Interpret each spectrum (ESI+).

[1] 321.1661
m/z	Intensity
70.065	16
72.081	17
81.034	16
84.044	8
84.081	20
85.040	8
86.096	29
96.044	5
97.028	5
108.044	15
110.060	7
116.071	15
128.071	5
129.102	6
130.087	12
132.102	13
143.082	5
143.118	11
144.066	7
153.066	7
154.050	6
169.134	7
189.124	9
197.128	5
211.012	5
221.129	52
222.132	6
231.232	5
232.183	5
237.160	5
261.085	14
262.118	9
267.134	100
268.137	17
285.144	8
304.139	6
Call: Ion C13H25N2O7+, likely [M+H]+ of C13H24N2O7; structure open. Retention time: 42 s.
Fragment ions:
  304.139: C13H22NO7+ loss of NH3
  285.144: C13H21N2O5+ loss of 2 H2O
  267.134: C13H19N2O4+ loss of 3 H2O
  261.085: C10H15NO7+•
  221.129: C12H17N2O2+ loss of CH8O5
  197.128: C10H17N2O2+ loss of C3H8O5
  189.124: C8H17N2O3+ loss of C5H8O4
  169.134: C9H17N2O+ loss of C4H8O6
  154.050: C7H8NO3+ loss of C6H17NO4
  153.066: C7H9N2O2+ loss of C6H16O5
  144.066: C6H10NO3+ loss of C7H15NO4
  143.118: C7H15N2O+ loss of C6H10O6
  143.082: C6H11N2O2+ loss of C7H14O5
  132.102: C6H14NO2+ loss of C7H11NO5
  130.087: C6H12NO2+ loss of C7H13NO5
  129.102: C6H13N2O+ loss of C7H12O6
  128.071: C6H10NO2+ loss of C7H15NO5
  116.071: C5H10NO2+
  110.060: C6H8NO+
  108.044: C6H6NO+
  97.028: C5H5O2+
  96.044: C5H6NO+
  86.096: C5H12N+
  85.040: C3H5N2O+
  84.081: C5H10N+
  84.044: C4H6NO+
  81.034: C5H5O+
  72.081: C4H10N+
  70.065: C4H8N+

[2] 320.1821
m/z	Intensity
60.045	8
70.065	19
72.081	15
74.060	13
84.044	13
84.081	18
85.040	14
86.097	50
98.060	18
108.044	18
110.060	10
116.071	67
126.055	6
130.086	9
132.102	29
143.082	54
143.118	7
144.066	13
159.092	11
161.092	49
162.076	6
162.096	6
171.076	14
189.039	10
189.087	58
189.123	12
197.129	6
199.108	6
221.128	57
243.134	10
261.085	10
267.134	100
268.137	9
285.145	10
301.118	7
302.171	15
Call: Ion C13H26N3O6+, likely [M+H]+ of C13H25N3O6; structure open. Likely class: Carboxylic acids and derivatives. Retention time: 45 s.
Fragment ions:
  302.171: C13H24N3O5+ loss of H2O
  285.145: C13H21N2O5+ loss of H2O + NH3
  267.134: C13H19N2O4+ loss of 2 H2O + NH3
  243.134: C11H19N2O4+ loss of C2H7NO2
  221.128: C12H17N2O2+ loss of CH9NO4
  199.108: C9H15N2O3+ loss of C4H11NO3
  197.129: C10H17N2O2+ loss of C3H9NO4
  189.123: C8H17N2O3+ loss of C5H9NO3
  189.087: C7H13N2O4+ loss of C6H13NO2
  189.039: C7H9O6+ loss of C6H17N3
  171.076: C7H11N2O3+ loss of C6H15NO3
  162.076: C6H12NO4+ loss of C7H14N2O2
  161.092: C6H13N2O3+ loss of C7H13NO3
  159.092: C10H11N2+ loss of C3H15NO6
  144.066: C6H10NO3+ loss of C7H16N2O3
  143.118: C7H15N2O+ loss of C6H11NO5
  143.082: C6H11N2O2+ loss of C7H15NO4
  132.102: C6H14NO2+ loss of C7H12N2O4
  130.086: C6H12NO2+ loss of C7H14N2O4
  126.055: C6H8NO2+ loss of C7H18N2O4
  116.071: C5H10NO2+
  110.060: C6H8NO+
  108.044: C6H6NO+
  98.060: C5H8NO+
  86.097: C5H12N+
  85.040: C3H5N2O+
  84.081: C5H10N+
  84.044: C4H6NO+
  74.060: C3H8NO+
  72.081: C4H10N+
  70.065: C4H8N+
  60.045: C2H6NO+
Structure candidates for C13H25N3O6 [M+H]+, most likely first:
  Ser-Thr-Ile, CCC(C)C(NC(=O)C(NC(=O)C(N)CO)C(C)O)C(=O)O 0.08
  Ser-Thr-Leu, CC(C)CC(NC(=O)C(NC(=O)C(N)CO)C(C)O)C(=O)O 0.06
  other 0.86

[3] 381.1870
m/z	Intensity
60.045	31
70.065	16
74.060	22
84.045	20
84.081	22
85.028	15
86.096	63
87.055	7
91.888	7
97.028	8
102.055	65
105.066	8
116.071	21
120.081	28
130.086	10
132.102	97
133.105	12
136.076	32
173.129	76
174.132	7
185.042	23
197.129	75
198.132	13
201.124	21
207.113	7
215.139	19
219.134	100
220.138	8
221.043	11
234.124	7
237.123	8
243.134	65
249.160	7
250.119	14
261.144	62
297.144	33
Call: Ion C15H29N2O9+, likely [M+H]+ of C15H28N2O9; structure open. Likely class: Carboxylic acids and derivatives. Retention time: 57 s.
Fragment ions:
  297.144: C14H21N2O5+ loss of CH8O4
  261.144: C11H21N2O5+ loss of C4H8O4
  249.160: C14H21N2O2+ loss of CH8O7
  243.134: C11H19N2O4+ loss of C4H10O5
  237.123: C12H17N2O3+ loss of C3H12O6
  219.134: C9H19N2O4+ loss of C6H10O5
  215.139: C10H19N2O3+ loss of C5H10O6
  207.113: C11H15N2O2+ loss of C4H14O7
  201.124: C9H17N2O3+ loss of C6H12O6
  197.129: C10H17N2O2+ loss of C5H12O7
  173.129: C8H17N2O2+
  136.076: C8H10NO+
  132.102: C6H14NO2+
  130.086: C6H12NO2+
  120.081: C8H10N+
  116.071: C5H10NO2+
  105.066: C3H9N2O2+
  102.055: C4H8NO2+
  97.028: C5H5O2+
  87.055: C3H7N2O+
  86.096: C5H12N+
  85.028: C4H5O2+
  84.081: C5H10N+
  84.045: C4H6NO+
  74.060: C3H8NO+
  70.065: C4H8N+
  60.045: C2H6NO+

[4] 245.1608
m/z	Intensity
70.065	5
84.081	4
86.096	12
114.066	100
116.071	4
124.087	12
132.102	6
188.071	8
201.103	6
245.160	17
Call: Ion C10H21N4O3+, likely [M+H]+ of C10H20N4O3; structure open. Likely class: Carboxylic acids and derivatives. Retention time: 61 s.
Fragment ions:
  245.160: C10H21N4O3+ (precursor)
  132.102: C6H14NO2+ loss of C4H7N3O
  124.087: C6H10N3+ loss of C4H11NO3
  114.066: C4H8N3O+ loss of C6H13NO2
  86.096: C5H12N+ loss of C5H9N3O3
  84.081: C5H10N+ loss of C5H11N3O3
  70.065: C4H8N+ loss of C6H13N3O3
Structure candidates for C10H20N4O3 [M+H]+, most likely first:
  CCC(C)C(NC(=O)CN(C)C(=N)N)C(=O)O 0.06
  CC(C)CC(NC(=O)CN(C)C(=N)N)C(=O)O 0.06
  other 0.88

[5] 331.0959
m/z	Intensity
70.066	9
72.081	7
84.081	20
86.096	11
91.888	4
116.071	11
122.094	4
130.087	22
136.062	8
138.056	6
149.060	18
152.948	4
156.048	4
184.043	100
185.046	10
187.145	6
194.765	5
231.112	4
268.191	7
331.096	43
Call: The ion is C13H19N2O6S+. Likely class: Carboxylic acids and derivatives. Retention time: 89 s.
Fragment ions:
  331.096: C13H19N2O6S+ (precursor)
  231.112: C13H15N2O2+ loss of H4O4S
  184.043: C8H10NO2S+ loss of C5H9NO4
  156.048: C7H10NOS+ loss of C6H9NO5
  149.060: C9H9O2+ loss of C4H10N2O4S
  138.056: C7H8NO2+ loss of C6H11NO4S
  130.087: C6H12NO2+
  116.071: C5H10NO2+
  86.096: C5H12N+
  84.081: C5H10N+
  72.081: C4H10N+
  70.066: C4H8N+

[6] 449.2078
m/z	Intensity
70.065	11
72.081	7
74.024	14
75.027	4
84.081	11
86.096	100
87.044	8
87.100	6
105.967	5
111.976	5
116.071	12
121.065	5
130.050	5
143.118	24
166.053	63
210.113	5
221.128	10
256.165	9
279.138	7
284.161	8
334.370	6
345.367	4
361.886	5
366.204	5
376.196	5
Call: Ion C18H33N4O7S+, likely [M+H]+ of C18H32N4O7S; structure open. Likely class: Polypeptides. Retention time: 119 s.
Fragment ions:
  366.204: C18H28N3O5+ loss of H5NO2S
  284.161: C13H22N3O4+ loss of C5H11NO3S
  279.138: C11H23N2O4S+ loss of C7H10N2O3
  256.165: C12H22N3O3+ loss of C6H11NO4S
  221.128: C12H17N2O2+
  210.113: C11H16NO3+
  166.053: C5H12NO3S+
  143.118: C7H15N2O+
  130.050: C5H8NO3+
  121.065: C8H9O+
  116.071: C5H10NO2+
  87.044: C4H7O2+
  86.096: C5H12N+
  84.081: C5H10N+
  74.024: C2H4NO2+
  72.081: C4H10N+
  70.065: C4H8N+
Structure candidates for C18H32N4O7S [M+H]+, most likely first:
  CC(=O)NC(C)C(=O)NCC(=O)NC(CC(C)C)C(=O)NC(CCS(C)=O)C(=O)O (in silico) 0.06
  CCC(C)C(NC(=O)CNC(=O)C(C)NC(C)=O)C(=O)NC(CCS(C)=O)C(=O)O (in silico) 0.04
  other 0.90

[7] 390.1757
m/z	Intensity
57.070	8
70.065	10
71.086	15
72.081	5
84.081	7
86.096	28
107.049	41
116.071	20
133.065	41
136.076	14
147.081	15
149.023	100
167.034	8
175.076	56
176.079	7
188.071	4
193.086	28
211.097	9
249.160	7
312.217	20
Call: The ion is C17H28NO9+. Likely class: Fatty Acyls. Retention time: 136 s.
Fragment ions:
  211.097: C11H15O4+ loss of C6H13NO5
  193.086: C11H13O3+ loss of C6H15NO6
  188.071: C11H10NO2+
  175.076: C11H11O2+
  167.034: C8H7O4+
  149.023: C8H5O3+
  147.081: C10H11O+
  133.065: C9H9O+
  107.049: C7H7O+
  71.086: C5H11+
  57.070: C4H9+

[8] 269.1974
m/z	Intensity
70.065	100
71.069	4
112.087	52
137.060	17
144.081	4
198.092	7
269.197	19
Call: Best ion formula, uncertain: C13H25N4O2+. Retention time: 148 s.
Fragment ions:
  269.197: C13H25N4O2+ (precursor)
  144.081: C10H10N+ loss of C3H15N3O2
  137.060: C8H9O2+ loss of C5H16N4
  112.087: C5H10N3+ loss of C8H15NO2
  70.065: C4H8N+ loss of C9H17N3O2

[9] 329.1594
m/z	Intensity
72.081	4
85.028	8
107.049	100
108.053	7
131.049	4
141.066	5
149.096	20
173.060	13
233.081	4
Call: Ion C16H25O7+, likely [M+H]+ of C16H24O7; structure open. Retention time: 151 s.
Fragment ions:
  233.081: C13H13O4+ loss of C3H12O3
  173.060: C11H9O2+ loss of C5H16O5
  149.096: C10H13O+ loss of C6H12O6
  131.049: C9H7O+ loss of C7H18O6
  107.049: C7H7O+
  85.028: C4H5O2+
Structure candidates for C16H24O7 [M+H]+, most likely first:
  Rhododendrin, CC(CCc1ccc(O)cc1)OC1OC(CO)C(O)C(O)C1O 0.47
  CC(O)CCc1ccc(OC2OC(CO)C(O)C(O)C2O)cc1 0.10
  other 0.43

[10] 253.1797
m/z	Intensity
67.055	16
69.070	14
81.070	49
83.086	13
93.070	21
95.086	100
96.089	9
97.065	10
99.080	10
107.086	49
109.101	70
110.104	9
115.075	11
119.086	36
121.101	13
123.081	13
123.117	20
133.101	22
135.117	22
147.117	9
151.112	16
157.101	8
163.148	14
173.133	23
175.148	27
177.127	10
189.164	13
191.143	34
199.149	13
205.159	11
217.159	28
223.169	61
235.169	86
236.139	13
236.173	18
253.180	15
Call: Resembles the [M+H-H2O]+ spectrum of 5-hydroxyculmorin (CC1(C)C(O)CCC2(C)C3C(O)CC2(C)C(O)C31, m/z 237.1849); the precursor differs by +O. Ion formula C15H25O3+. The link is tentative. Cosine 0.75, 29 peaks. Retention time: 152 s.
Fragment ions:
  253.180: C15H25O3+ (precursor)
  235.169: C15H23O2+ loss of H2O
  217.159: C15H21O+ loss of 2 H2O
  191.143: C13H19O+ loss of C2H6O2
  177.127: C12H17O+ loss of C3H8O2
  175.148: C13H19+ loss of C2H6O3
  173.133: C13H17+ loss of C2H8O3
  151.112: C10H15O+ loss of C5H10O2
  147.117: C11H15+ loss of C4H10O3
  135.117: C10H15+ loss of C5H10O3
  133.101: C10H13+ loss of C5H12O3
  123.117: C9H15+ loss of C6H10O3
  123.081: C8H11O+ loss of C7H14O2
  121.101: C9H13+ loss of C6H12O3
  119.086: C9H11+ loss of C6H14O3
  115.075: C6H11O2+ loss of C9H14O
  109.101: C8H13+ loss of C7H12O3
  107.086: C8H11+ loss of C7H14O3
  99.080: C6H11O+ loss of C9H14O2
  97.065: C6H9O+ loss of C9H16O2
  95.086: C7H11+ loss of C8H14O3
  93.070: C7H9+ loss of C8H16O3
  83.086: C6H11+ loss of C9H14O3
  81.070: C6H9+ loss of C9H16O3
  69.070: C5H9+ loss of C10H16O3
  67.055: C5H7+ loss of C10H18O3

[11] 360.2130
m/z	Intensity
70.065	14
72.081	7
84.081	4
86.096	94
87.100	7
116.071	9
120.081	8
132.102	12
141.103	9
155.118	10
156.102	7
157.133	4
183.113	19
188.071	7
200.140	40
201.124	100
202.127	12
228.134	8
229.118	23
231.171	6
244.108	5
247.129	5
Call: Ion C16H30N3O6+, likely [M+H]+ of C16H29N3O6; structure open. Retention time: 154 s.
Fragment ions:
  247.129: C10H19N2O5+ loss of C6H11NO
  244.108: C13H14N3O2+ loss of C3H16O4
  231.171: C11H23N2O3+ loss of C5H7NO3
  229.118: C10H17N2O4+ loss of C6H13NO2
  228.134: C10H18N3O3+ loss of C6H12O3
  201.124: C9H17N2O3+ loss of C7H13NO3
  200.140: C9H18N3O2+ loss of C7H12O4
  188.071: C11H10NO2+ loss of C5H20N2O4
  183.113: C9H15N2O2+ loss of C7H15NO4
  157.133: C8H17N2O+
  156.102: C8H14NO2+
  155.118: C8H15N2O+
  141.103: C7H13N2O+
  132.102: C6H14NO2+
  120.081: C8H10N+
  116.071: C5H10NO2+
  86.096: C5H12N+
  84.081: C5H10N+
  72.081: C4H10N+
  70.065: C4H8N+

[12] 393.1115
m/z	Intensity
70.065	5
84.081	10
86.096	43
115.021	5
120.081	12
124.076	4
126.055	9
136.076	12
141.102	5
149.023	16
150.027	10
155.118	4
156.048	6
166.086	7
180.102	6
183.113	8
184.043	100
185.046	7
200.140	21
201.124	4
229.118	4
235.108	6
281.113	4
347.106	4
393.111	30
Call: Best ion formula, uncertain: C18H21N2O6S+. Retention time: 163 s.
Fragment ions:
  393.111: C18H21N2O6S+ (precursor)
  347.106: C17H19N2O4S+ loss of CH2O2
  281.113: C13H17N2O5+ loss of C5H4OS
  235.108: C12H15N2O3+ loss of C6H6O3S
  229.118: C10H17N2O4+ loss of C8H4O2S
  184.043: C8H10NO2S+
  183.113: C9H15N2O2+
  180.102: C10H14NO2+
  166.086: C9H12NO2+
  156.048: C7H10NOS+
  155.118: C8H15N2O+
  149.023: C8H5O3+
  141.102: C7H13N2O+
  136.076: C8H10NO+
  126.055: C6H8NO2+
  124.076: C7H10NO+
  120.081: C8H10N+
  115.021: C5H7OS+
  86.096: C5H12N+
  84.081: C5H10N+
  70.065: C4H8N+

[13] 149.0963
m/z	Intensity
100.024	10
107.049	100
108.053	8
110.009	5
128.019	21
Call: The ion is C10H13O+. Retention time: 169 s.
Fragment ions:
  107.049: C7H7O+ loss of C3H6

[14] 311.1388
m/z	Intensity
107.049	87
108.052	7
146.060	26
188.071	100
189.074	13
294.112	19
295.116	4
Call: Level 3: C18H18N2O3 | [M+H]+ | O=C(O)C(Cc1c[nH]c2ccccc12)NCc1ccccc1O or isomer. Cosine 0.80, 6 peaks. Retention time: 176 s.
Fragment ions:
  294.112: C18H16NO3+ loss of NH3
  188.071: C11H10NO2+ loss of C7H9NO
  146.060: C9H8NO+ loss of C9H11NO2
  107.049: C7H7O+

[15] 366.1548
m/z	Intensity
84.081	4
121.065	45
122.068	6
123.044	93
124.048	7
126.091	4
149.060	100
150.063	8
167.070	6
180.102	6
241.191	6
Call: Ion C18H24NO7+, likely [M+NH4]+ of C18H20O7; structure open. Retention time: 181 s.
Fragment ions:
  180.102: C10H14NO2+ loss of C8H10O5
  167.070: C9H11O3+ loss of C9H13NO4
  149.060: C9H9O2+
  123.044: C7H7O2+
  121.065: C8H9O+

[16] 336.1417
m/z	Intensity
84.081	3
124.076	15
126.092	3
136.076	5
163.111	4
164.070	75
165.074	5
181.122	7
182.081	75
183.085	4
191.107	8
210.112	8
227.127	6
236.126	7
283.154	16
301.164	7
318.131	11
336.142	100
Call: The ion is C15H23NNaO6+. Another ion of the same compound would help confirm this. Retention time: 186 s.
Fragment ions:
  336.142: C15H23NNaO6+ (precursor)
  318.131: C15H21NNaO5+ loss of H2O
  283.154: C15H23O5+ loss of NNaO
  236.126: C11H19NNaO3+ loss of C4H4O3
  227.127: C12H19O4+ loss of C3H4NNaO2
  210.112: C11H16NO3+ loss of C4H7NaO3
  191.107: C12H15O2+ loss of C3H8NNaO4
  182.081: C9H12NO3+ loss of C6H11NaO3
  181.122: C11H17O2+ loss of C4H6NNaO4
  164.070: C9H10NO2+ loss of C6H13NaO4
  163.111: C11H15O+ loss of C4H8NNaO5
  136.076: C8H10NO+
  126.092: C7H12NO+
  124.076: C7H10NO+
  84.081: C5H10N+

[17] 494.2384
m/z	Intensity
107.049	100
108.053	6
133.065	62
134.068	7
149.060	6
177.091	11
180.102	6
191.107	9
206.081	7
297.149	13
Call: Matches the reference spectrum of 1,7-bis(4-hydroxyphenyl)-5-[(2R,3R,4S,5S,6R)-3,4,5-trihydroxy-6-(hydroxymethyl)oxan-2-yl]oxyheptan-3-one. Formula C25H32O9, ion [M+NH4]+, structure O=C(CCc1ccc(O)cc1)CC(CCc1ccc(O)cc1)OC1OC(CO)C(O)C(O)C1O. Regioisomers cannot be ruled out by MS2. Class: Phenylpropanoids and polyketides > Diarylheptanoids. Retention time: 188 s.
Fragment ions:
  297.149: C19H21O3+ loss of C6H15NO6
  191.107: C12H15O2+
  177.091: C11H13O2+
  149.060: C9H9O2+
  133.065: C9H9O+
  107.049: C7H7O+

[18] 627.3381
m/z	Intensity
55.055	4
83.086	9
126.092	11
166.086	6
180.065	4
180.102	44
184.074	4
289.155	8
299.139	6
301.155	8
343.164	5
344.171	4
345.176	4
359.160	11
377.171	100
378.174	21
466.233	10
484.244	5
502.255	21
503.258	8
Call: Ion C33H47N4O8+, likely [M+H]+ of C33H46N4O8; structure open. Likely class: Tetrapyrroles and derivatives. Retention time: 199 s.
Fragment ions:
  502.255: C26H36N3O7+ loss of C7H11NO
  484.244: C26H34N3O6+ loss of C7H13NO2
  466.233: C26H32N3O5+ loss of C7H15NO3
  377.171: C19H25N2O6+
  359.160: C19H23N2O5+
  345.176: C14H25N4O6+
  344.171: C16H26NO7+
  343.164: C19H23N2O4+
  301.155: C17H21N2O3+
  299.139: C17H19N2O3+
  289.155: C16H21N2O3+
  180.102: C10H14NO2+
  180.065: C9H10NO3+
  166.086: C9H12NO2+
  126.092: C7H12NO+
  83.086: C6H11+
  55.055: C4H7+

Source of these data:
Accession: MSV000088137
